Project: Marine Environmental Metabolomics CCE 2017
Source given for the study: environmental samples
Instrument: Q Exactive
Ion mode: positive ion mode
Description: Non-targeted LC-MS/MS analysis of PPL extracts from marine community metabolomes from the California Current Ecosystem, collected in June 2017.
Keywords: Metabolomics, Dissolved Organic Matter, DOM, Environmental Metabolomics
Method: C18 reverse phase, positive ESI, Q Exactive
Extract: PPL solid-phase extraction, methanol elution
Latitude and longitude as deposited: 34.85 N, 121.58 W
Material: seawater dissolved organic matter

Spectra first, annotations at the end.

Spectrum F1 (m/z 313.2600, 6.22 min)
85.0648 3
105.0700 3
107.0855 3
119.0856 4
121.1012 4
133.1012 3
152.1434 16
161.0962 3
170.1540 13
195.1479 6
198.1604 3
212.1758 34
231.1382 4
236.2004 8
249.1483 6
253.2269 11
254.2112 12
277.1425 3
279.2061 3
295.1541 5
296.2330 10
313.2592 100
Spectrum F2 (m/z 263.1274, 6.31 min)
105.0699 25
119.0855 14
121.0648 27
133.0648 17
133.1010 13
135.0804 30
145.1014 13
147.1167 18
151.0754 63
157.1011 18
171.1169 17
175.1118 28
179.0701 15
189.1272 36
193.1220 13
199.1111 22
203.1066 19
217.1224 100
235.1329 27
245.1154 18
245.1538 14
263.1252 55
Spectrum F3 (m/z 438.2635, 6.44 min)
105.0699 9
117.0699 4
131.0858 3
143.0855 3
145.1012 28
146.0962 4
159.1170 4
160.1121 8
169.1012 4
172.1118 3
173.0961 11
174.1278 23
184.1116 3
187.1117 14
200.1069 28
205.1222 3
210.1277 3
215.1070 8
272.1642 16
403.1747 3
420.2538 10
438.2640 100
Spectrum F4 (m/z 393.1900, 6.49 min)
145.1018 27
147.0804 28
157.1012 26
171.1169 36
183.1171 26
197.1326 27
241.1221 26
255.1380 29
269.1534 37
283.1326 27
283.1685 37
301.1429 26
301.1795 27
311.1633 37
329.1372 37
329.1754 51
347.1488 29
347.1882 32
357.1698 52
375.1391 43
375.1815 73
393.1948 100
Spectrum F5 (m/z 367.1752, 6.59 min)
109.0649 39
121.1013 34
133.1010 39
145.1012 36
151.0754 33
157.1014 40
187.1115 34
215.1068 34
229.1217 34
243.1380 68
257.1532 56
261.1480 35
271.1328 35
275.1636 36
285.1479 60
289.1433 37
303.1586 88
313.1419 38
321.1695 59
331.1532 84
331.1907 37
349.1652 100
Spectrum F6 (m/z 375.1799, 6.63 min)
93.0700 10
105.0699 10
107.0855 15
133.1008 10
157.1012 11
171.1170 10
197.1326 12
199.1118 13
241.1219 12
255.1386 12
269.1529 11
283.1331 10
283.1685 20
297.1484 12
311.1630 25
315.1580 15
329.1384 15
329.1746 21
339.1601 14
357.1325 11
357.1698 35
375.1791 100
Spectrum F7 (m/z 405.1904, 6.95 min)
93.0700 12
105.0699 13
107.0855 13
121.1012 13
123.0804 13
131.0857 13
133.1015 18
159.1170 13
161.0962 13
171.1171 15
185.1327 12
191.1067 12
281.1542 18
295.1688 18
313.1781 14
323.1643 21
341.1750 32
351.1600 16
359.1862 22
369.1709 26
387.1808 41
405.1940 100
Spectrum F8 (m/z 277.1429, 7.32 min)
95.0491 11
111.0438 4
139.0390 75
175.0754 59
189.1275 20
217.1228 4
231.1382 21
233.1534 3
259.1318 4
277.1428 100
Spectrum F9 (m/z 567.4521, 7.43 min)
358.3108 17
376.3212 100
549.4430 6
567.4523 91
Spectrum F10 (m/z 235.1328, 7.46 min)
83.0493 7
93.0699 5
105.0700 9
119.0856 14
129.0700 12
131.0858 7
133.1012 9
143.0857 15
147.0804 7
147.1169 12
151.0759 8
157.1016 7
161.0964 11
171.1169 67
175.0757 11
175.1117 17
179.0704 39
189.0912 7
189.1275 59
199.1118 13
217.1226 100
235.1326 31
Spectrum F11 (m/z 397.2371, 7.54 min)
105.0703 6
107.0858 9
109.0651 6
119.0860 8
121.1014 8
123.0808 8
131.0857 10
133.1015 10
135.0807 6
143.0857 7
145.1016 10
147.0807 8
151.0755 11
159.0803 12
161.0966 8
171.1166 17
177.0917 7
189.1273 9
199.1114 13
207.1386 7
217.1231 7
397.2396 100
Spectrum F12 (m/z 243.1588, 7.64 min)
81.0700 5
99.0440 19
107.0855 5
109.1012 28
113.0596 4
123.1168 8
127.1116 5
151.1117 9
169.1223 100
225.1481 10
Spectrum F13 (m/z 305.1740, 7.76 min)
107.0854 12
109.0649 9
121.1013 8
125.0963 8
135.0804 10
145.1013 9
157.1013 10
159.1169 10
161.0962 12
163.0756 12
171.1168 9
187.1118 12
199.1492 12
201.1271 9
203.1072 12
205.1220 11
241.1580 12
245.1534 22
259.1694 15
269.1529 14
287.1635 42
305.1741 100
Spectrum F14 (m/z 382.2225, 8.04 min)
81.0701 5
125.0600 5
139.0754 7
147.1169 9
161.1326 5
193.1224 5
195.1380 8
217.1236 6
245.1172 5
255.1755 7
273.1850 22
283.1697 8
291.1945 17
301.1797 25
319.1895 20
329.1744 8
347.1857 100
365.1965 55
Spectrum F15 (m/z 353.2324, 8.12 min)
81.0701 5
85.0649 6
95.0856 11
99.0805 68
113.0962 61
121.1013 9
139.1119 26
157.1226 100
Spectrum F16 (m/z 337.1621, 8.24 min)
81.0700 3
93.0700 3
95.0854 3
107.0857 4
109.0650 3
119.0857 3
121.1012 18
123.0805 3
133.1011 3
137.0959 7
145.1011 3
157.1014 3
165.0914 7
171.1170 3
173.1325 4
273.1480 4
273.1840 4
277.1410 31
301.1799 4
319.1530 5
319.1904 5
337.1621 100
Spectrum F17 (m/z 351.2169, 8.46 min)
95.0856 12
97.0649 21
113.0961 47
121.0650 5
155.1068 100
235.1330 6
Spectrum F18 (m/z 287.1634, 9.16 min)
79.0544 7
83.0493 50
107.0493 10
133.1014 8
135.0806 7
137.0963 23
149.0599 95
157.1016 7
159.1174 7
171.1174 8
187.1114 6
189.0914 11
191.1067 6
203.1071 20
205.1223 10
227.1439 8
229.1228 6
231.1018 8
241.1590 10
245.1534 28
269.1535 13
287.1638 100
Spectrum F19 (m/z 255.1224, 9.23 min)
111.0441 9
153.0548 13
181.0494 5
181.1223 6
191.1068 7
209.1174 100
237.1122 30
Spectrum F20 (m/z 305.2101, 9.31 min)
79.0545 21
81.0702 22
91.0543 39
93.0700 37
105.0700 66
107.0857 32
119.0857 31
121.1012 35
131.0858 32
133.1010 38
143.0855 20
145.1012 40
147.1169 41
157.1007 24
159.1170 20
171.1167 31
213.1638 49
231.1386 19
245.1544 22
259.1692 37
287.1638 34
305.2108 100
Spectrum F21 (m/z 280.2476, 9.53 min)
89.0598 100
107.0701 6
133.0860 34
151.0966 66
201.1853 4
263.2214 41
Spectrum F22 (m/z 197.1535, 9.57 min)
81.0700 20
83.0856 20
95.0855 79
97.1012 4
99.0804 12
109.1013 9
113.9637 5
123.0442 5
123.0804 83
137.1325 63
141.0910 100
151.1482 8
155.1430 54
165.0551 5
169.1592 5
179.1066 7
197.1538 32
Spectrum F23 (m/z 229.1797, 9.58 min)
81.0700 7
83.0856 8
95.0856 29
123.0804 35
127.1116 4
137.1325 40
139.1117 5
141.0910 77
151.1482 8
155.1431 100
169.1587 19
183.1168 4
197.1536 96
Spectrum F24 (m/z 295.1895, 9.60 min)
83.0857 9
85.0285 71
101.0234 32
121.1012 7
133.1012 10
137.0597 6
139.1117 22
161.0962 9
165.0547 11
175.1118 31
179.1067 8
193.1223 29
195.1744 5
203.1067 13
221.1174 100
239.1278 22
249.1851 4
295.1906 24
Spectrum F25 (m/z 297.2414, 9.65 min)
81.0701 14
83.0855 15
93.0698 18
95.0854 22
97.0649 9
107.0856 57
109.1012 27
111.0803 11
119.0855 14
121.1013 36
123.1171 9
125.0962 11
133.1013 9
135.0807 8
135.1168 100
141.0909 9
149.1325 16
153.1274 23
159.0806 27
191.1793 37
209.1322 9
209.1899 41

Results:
F1 (313.2600): Ion C16H33N4O2+, likely [M+H]+ of C16H32N4O2; structure open.
Peaks: 85.0648 = C5H9O+; 105.0700 = C8H9+; 107.0855 = C8H11+; 119.0856 = C9H11+; 121.1012 = C9H13+; 133.1012 = C10H13+; 152.1434 = C10H18N+; 161.0962 = C11H13O+; 170.1540 = C10H20NO+; 198.1604 = C10H20N3O+; 212.1758 = C11H22N3O+; 236.2004 = C15H26NO+ (CH7N3O lost); 253.2269 = C15H29N2O+ (CH4N2O lost); 254.2112 = C15H28NO2+ (CH5N3 lost); 296.2330 = C16H30N3O2+ (NH3 lost); 313.2592 = C16H33N4O2+ (precursor)
F2 (263.1274): No annotation.
F3 (438.2635): Best ion formula, uncertain: C27H36NO4+.
Peaks: 105.0699 = C8H9+; 117.0699 = C9H9+; 131.0858 = C10H11+; 143.0855 = C11H11+; 145.1012 = C11H13+; 146.0962 = C10H12N+; 159.1170 = C12H15+; 160.1121 = C11H14N+; 169.1012 = C13H13+; 172.1118 = C12H14N+; 173.0961 = C12H13O+; 174.1278 = C12H16N+; 184.1116 = C13H14N+; 187.1117 = C13H15O+; 200.1069 = C13H14NO+; 205.1222 = C13H17O2+; 210.1277 = C15H16N+; 215.1070 = C14H15O2+; 272.1642 = C17H22NO2+; 420.2538 = C27H34NO3+ (H2O lost); 438.2640 = C27H36NO4+ (precursor)
F4 (393.1900): Not annotated.
F5 (367.1752): Unknown.
F6 (375.1799): The ion is C21H27O6+.
Peaks: 93.0700 = C7H9+; 105.0699 = C8H9+; 107.0855 = C8H11+; 133.1008 = C10H13+; 157.1012 = C12H13+; 171.1170 = C13H15+; 197.1326 = C15H17+; 199.1118 = C14H15O+; 241.1219 = C16H17O2+; 255.1386 = C17H19O2+; 269.1529 = C18H21O2+; 283.1331 = C18H19O3+ (C3H8O3 lost); 283.1685 = C19H23O2+ (C2H4O4 lost); 297.1484 = C19H21O3+ (C2H6O3 lost); 311.1630 = C20H23O3+ (CH2O2 + H2O lost); 315.1580 = C19H23O4+ (C2H4O2 lost); 329.1384 = C19H21O5+ (C2H6O lost); 329.1746 = C20H25O4+ (CH2O2 lost); 339.1601 = C21H23O4+ (2 H2O lost); 357.1698 = C21H25O5+ (H2O lost); 375.1791 = C21H27O6+ (precursor)
F7 (405.1904): No confident match or formula.
F8 (277.1429): The ion is C16H21O4+.
Peaks: 95.0491 = C6H7O+; 111.0438 = C6H7O2+; 139.0390 = C7H7O3+; 175.0754 = C11H11O2+; 189.1275 = C13H17O+ (C3H4O3 lost); 217.1228 = C14H17O2+ (C2H4O2 lost); 231.1382 = C15H19O2+ (CH2O2 lost); 233.1534 = C15H21O2+ (CO2 lost); 259.1318 = C16H19O3+ (H2O lost); 277.1428 = C16H21O4+ (precursor)
F9 (567.4521): Best ion formula, uncertain: C36H59N2O3+.
Peaks: 358.3108 = C24H40NO+; 376.3212 = C24H42NO2+; 549.4430 = C36H57N2O2+ (H2O lost); 567.4523 = C36H59N2O3+ (precursor)
F10 (235.1328): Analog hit: Terrecyclic Acid | C=C1C(=O)CC2C3CCC(C(=O)O)C12CC3(C)C | [M+H]+ | delta -14.0157 | -CH2. Ion C14H19O3+, neutral C14H18O3. Reads as one CH2 fewer (demethylated form or lower homolog). The formula is firmer than the structure.
Peaks: 93.0699 = C7H9+; 105.0700 = C8H9+; 119.0856 = C9H11+; 129.0700 = C10H9+; 131.0858 = C10H11+; 133.1012 = C10H13+; 143.0857 = C11H11+ (C3H8O3 lost); 147.0804 = C10H11O+ (C4H8O2 lost); 147.1169 = C11H15+ (C3H4O3 lost); 151.0759 = C9H11O2+ (C5H8O lost); 157.1016 = C12H13+ (C2H6O3 lost); 161.0964 = C11H13O+ (C3H6O2 lost); 171.1169 = C13H15+ (CH2O2 + H2O lost); 175.0757 = C11H11O2+ (C3H8O lost); 175.1117 = C12H15O+ (C2H4O2 lost); 179.0704 = C10H11O3+ (C4H8 lost); 189.1275 = C13H17O+ (CH2O2 lost); 199.1118 = C14H15O+ (2 H2O lost); 217.1226 = C14H17O2+ (H2O lost); 235.1326 = C14H19O3+ (precursor)
F11 (397.2371): Ion C25H33O4+, likely [M+H]+ of C25H32O4; structure open.
Peaks: 105.0703 = C8H9+; 107.0858 = C8H11+; 109.0651 = C7H9O+; 119.0860 = C9H11+; 121.1014 = C9H13+; 123.0808 = C8H11O+; 131.0857 = C10H11+; 133.1015 = C10H13+; 135.0807 = C9H11O+; 143.0857 = C11H11+; 145.1016 = C11H13+; 147.0807 = C10H11O+; 151.0755 = C9H11O2+; 159.0803 = C11H11O+; 161.0966 = C11H13O+; 171.1166 = C13H15+; 177.0917 = C11H13O2+; 189.1273 = C13H17O+; 199.1114 = C14H15O+; 207.1386 = C13H19O2+; 217.1231 = C14H17O2+; 397.2396 = C25H33O4+ (precursor)
F12 (243.1588): Ion C13H23O4+, likely [M+H]+ of C13H22O4; structure open.
Peaks: 81.0700 = C6H9+; 99.0440 = C5H7O2+; 107.0855 = C8H11+; 109.1012 = C8H13+; 113.0596 = C6H9O2+; 123.1168 = C9H15+; 127.1116 = C8H15O+; 151.1117 = C10H15O+ (C3H8O3 lost); 169.1223 = C10H17O2+ (C3H6O2 lost); 225.1481 = C13H21O3+ (H2O lost)
F13 (305.1740): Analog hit: parthenolide | C=C1C(=O)OC2C1CCC(C)=CCCC1(C)OC21 | [M+H]+ | delta +56.0262 | +C3H4O. Likely C18H24O4, observed as [M+H]+. The link is tentative.
Peaks: 107.0854 = C8H11+; 109.0649 = C7H9O+; 121.1013 = C9H13+; 125.0963 = C8H13O+; 135.0804 = C9H11O+; 145.1013 = C11H13+; 157.1013 = C12H13+; 159.1169 = C12H15+; 161.0962 = C11H13O+; 171.1168 = C13H15+; 187.1118 = C13H15O+; 201.1271 = C14H17O+; 203.1072 = C13H15O2+; 241.1580 = C17H21O+ (CH2O2 + H2O lost); 245.1534 = C16H21O2+ (C2H4O2 lost); 259.1694 = C17H23O2+ (CH2O2 lost); 269.1529 = C18H21O2+ (2 H2O lost); 287.1635 = C18H23O3+ (H2O lost); 305.1741 = C18H25O4+ (precursor)
F14 (382.2225): Ion C20H32NO6+, likely [M+NH4]+ of C20H28O6; structure open.
Peaks: 81.0701 = C6H9+; 125.0600 = C7H9O2+; 139.0754 = C8H11O2+; 147.1169 = C11H15+; 161.1326 = C12H17+; 193.1224 = C12H17O2+; 195.1380 = C12H19O2+; 255.1755 = C18H23O+; 273.1850 = C18H25O2+; 283.1697 = C19H23O2+ (CH9NO4 lost); 291.1945 = C18H27O3+ (C2H5NO3 lost); 301.1797 = C19H25O3+ (CH7NO3 lost); 319.1895 = C19H27O4+ (CH5NO2 lost); 329.1744 = C20H25O4+ (2 H2O + NH3 lost); 347.1857 = C20H27O5+ (H2O + NH3 lost); 365.1965 = C20H29O6+ (NH3 lost)
F15 (353.2324): The ion is C20H33O5+.
Peaks: 81.0701 = C6H9+; 85.0649 = C5H9O+; 95.0856 = C7H11+; 99.0805 = C6H11O+; 113.0962 = C7H13O+; 121.1013 = C9H13+; 139.1119 = C9H15O+; 157.1226 = C9H17O2+
F16 (337.1621): Ion C16H26NaO6+, likely [M+Na]+ of C16H26O6; structure open.
Peaks: 81.0700 = C6H9+; 93.0700 = C7H9+; 95.0854 = C7H11+; 107.0857 = C8H11+; 109.0650 = C7H9O+; 119.0857 = C9H11+; 121.1012 = C9H13+; 123.0805 = C8H11O+; 133.1011 = C10H13+; 137.0959 = C9H13O+; 145.1011 = C11H13+; 157.1014 = C12H13+; 165.0914 = C10H13O2+; 171.1170 = C13H15+; 173.1325 = C13H17+; 277.1410 = C14H22NaO4+ (C2H4O2 lost); 319.1530 = C16H24NaO5+ (H2O lost); 337.1621 = C16H26NaO6+ (precursor)
F17 (351.2169): The ion is C20H31O5+.
Peaks: 95.0856 = C7H11+; 97.0649 = C6H9O+; 113.0961 = C7H13O+; 121.0650 = C8H9O+; 155.1068 = C9H15O2+; 235.1330 = C14H19O3+
F18 (287.1634): The ion is C18H23O3+.
Peaks: 79.0544 = C6H7+; 83.0493 = C5H7O+; 107.0493 = C7H7O+; 133.1014 = C10H13+; 135.0806 = C9H11O+; 137.0963 = C9H13O+; 149.0599 = C9H9O2+; 157.1016 = C12H13+; 159.1174 = C12H15+; 171.1174 = C13H15+; 187.1114 = C13H15O+; 189.0914 = C12H13O2+ (C6H10O lost); 191.1067 = C12H15O2+ (C6H8O lost); 203.1071 = C13H15O2+ (C5H8O lost); 205.1223 = C13H17O2+ (C5H6O lost); 227.1439 = C16H19O+ (C2H4O2 lost); 229.1228 = C15H17O2+ (C3H6O lost); 231.1018 = C14H15O3+ (C4H8 lost); 241.1590 = C17H21O+ (CH2O2 lost); 245.1534 = C16H21O2+ (C2H2O lost); 269.1535 = C18H21O2+ (H2O lost); 287.1638 = C18H23O3+ (precursor)
F19 (255.1224): The ion is C13H19O5+.
Peaks: 111.0441 = C6H7O2+; 153.0548 = C8H9O3+; 181.0494 = C9H9O4+ (C4H10O lost); 181.1223 = C11H17O2+ (C2H2O3 lost); 191.1068 = C12H15O2+ (CH2O2 + H2O lost); 209.1174 = C12H17O3+ (CH2O2 lost); 237.1122 = C13H17O4+ (H2O lost)
F20 (305.2101): The ion is C19H29O3+.
Peaks: 79.0545 = C6H7+; 81.0702 = C6H9+; 91.0543 = C7H7+; 93.0700 = C7H9+; 105.0700 = C8H9+; 107.0857 = C8H11+; 119.0857 = C9H11+; 121.1012 = C9H13+; 131.0858 = C10H11+; 133.1010 = C10H13+; 143.0855 = C11H11+; 145.1012 = C11H13+; 147.1169 = C11H15+; 157.1007 = C12H13+; 159.1170 = C12H15+; 171.1167 = C13H15+; 213.1638 = C16H21+ (C3H8O3 lost); 231.1386 = C15H19O2+ (C4H10O lost); 245.1544 = C16H21O2+ (C3H8O lost); 259.1692 = C17H23O2+ (C2H6O lost); 305.2108 = C19H29O3+ (precursor)
F21 (280.2476): Ion C14H34NO4+, likely [M+NH4]+ of C14H30O4; structure open.
Peaks: 107.0701 = C4H11O3+; 151.0966 = C6H15O4+; 201.1853 = C12H25O2+ (C2H9NO2 lost); 263.2214 = C14H31O4+ (NH3 lost)
Possible structures for C14H30O4 [M+NH4]+ (probability): 2-[2-(2-octoxyethoxy)ethoxy]ethanol, CCCCCCCCOCCOCCOCCO: 43%; not listed: 57%
F22 (197.1535): The ion is C12H21O2+.
Peaks: 81.0700 = C6H9+; 83.0856 = C6H11+; 95.0855 = C7H11+; 97.1012 = C7H13+; 99.0804 = C6H11O+ (C6H10O lost); 109.1013 = C8H13+ (C4H8O2 lost); 123.0804 = C8H11O+ (C4H10O lost); 137.1325 = C10H17+ (C2H4O2 lost); 141.0910 = C8H13O2+ (C4H8 lost); 151.1482 = C11H19+ (CH2O2 lost); 155.1430 = C10H19O+ (C2H2O lost); 169.1592 = C11H21O+ (CO lost); 197.1538 = C12H21O2+ (precursor)
F23 (229.1797): Ion C13H25O3+, likely [M+H]+ of C13H24O3; structure open.
Peaks: 81.0700 = C6H9+; 83.0856 = C6H11+; 95.0856 = C7H11+; 123.0804 = C8H11O+; 127.1116 = C8H15O+; 137.1325 = C10H17+ (C3H8O3 lost); 139.1117 = C9H15O+ (C4H10O2 lost); 141.0910 = C8H13O2+ (C5H12O lost); 151.1482 = C11H19+ (C2H6O3 lost); 155.1431 = C10H19O+ (C3H6O2 lost); 169.1587 = C11H21O+ (C2H4O2 lost); 197.1536 = C12H21O2+ (CH4O lost)
F24 (295.1895): Ion C17H27O4+, likely [M+H]+ of C17H26O4; structure open.
Peaks: 83.0857 = C6H11+; 85.0285 = C4H5O2+; 101.0234 = C4H5O3+; 121.1012 = C9H13+; 133.1012 = C10H13+; 137.0597 = C8H9O2+; 139.1117 = C9H15O+; 161.0962 = C11H13O+; 165.0547 = C9H9O3+; 175.1118 = C12H15O+; 179.1067 = C11H15O2+; 193.1223 = C12H17O2+; 195.1744 = C13H23O+; 221.1174 = C13H17O3+ (C4H10O lost); 239.1278 = C13H19O4+ (C4H8 lost); 249.1851 = C16H25O2+ (CH2O2 lost); 295.1906 = C17H27O4+ (precursor)
F25 (297.2414): The ion is C18H33O3+.
Peaks: 81.0701 = C6H9+; 83.0855 = C6H11+; 93.0698 = C7H9+; 95.0854 = C7H11+; 97.0649 = C6H9O+; 107.0856 = C8H11+; 109.1012 = C8H13+; 111.0803 = C7H11O+; 119.0855 = C9H11+; 121.1013 = C9H13+; 123.1171 = C9H15+; 125.0962 = C8H13O+; 133.1013 = C10H13+; 135.0807 = C9H11O+; 135.1168 = C10H15+; 141.0909 = C8H13O2+; 149.1325 = C11H17+; 153.1274 = C10H17O+; 191.1793 = C14H23+; 209.1899 = C14H25O+ (C4H8O2 lost)
